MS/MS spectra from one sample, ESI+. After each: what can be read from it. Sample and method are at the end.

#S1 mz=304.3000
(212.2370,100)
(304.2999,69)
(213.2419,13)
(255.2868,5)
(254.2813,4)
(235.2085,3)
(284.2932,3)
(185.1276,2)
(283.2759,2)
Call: The ion is C21H38N+. Class: Benzene and substituted derivatives. Observed at 387 s.
Fragment ions: 304.2999 C21H38N+ (precursor) | 212.2370 C14H30N+

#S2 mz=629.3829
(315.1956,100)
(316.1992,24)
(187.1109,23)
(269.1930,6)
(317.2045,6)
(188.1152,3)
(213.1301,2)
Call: The ion is C40H53O6+. Observed at 379 s.
Fragment ions: 315.1956 C20H27O3+ | 187.1109 C13H15O+

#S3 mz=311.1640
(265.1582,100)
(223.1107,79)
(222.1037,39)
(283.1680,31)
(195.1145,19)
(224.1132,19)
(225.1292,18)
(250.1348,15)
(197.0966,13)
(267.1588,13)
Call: The ion is C20H23O3+. Observed at 396 s.
Fragment ions: 283.1680 C19H23O2+ | 265.1582 C19H21O+ | 250.1348 C18H18O+• | 223.1107 C16H15O+ | 222.1037 C16H14O+• | 197.0966 C14H13O+

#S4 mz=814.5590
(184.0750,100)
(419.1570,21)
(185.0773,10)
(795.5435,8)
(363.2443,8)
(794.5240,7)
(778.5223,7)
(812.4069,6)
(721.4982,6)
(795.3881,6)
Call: The ion is C44H81NO10P+. Observed at 459 s.
Fragment ions: 721.4982 C38H74O10P+ | 184.0750 C12H10NO+

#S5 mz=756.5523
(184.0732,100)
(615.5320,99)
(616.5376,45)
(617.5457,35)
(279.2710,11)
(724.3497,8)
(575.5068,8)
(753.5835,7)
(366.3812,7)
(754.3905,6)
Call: The ion is C42H79NO8P+. Class: Glycerophospholipids. Observed at 583 s.
Fragment ions: 615.5320 C40H71O4+ | 184.0732 C5H15NO4P+

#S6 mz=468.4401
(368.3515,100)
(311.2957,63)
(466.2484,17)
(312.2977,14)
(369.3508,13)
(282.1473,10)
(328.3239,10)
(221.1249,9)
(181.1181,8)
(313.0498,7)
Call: The ion is C29H58NO3+. Observed at 489 s.
Fragment ions: 369.3508 C27H45+ | 368.3515 C23H46NO2+

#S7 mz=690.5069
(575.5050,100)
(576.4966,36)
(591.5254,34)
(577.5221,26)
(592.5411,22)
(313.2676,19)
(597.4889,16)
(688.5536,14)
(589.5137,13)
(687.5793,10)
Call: The ion is C37H73NO8P+. Observed at 725 s.
Fragment ions: 576.4966 C36H66NO4+

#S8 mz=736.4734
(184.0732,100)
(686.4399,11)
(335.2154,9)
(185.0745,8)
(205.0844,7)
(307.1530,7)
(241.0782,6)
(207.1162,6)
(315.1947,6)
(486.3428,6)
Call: Not annotated. Observed at 385 s.

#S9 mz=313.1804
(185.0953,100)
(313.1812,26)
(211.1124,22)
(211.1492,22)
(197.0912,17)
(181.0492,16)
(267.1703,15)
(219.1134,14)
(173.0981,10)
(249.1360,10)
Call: The ion is C20H25O3+. Observed at 370 s.
Chance of each structure for C20H26O4 [M+H-H2O]+: 0.14 15-Hydroxy-7-oxodehydroabietic acid, CC(C)(O)c1ccc2c(c1)C(=O)CC1C(C)(C(=O)O)CCCC21C | 0.86 something else
Fragment ions: 313.1812 C20H25O3+ (precursor) | 211.1124 C15H15O+ | 185.0953 C13H13O+

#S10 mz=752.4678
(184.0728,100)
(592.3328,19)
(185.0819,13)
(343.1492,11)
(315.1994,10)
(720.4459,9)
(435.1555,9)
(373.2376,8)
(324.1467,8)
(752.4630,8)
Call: No confident match or formula. Observed at 394 s.

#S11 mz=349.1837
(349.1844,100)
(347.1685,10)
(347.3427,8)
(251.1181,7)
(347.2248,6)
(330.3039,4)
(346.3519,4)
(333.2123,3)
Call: Not annotated. Observed at 723 s.

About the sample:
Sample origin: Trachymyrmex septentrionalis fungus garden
Instrument: maXis
Method: C18 reversed phase, ESI, maXis Q-TOF
Extract: dichloromethane/methanol
Material: fungus garden
Title: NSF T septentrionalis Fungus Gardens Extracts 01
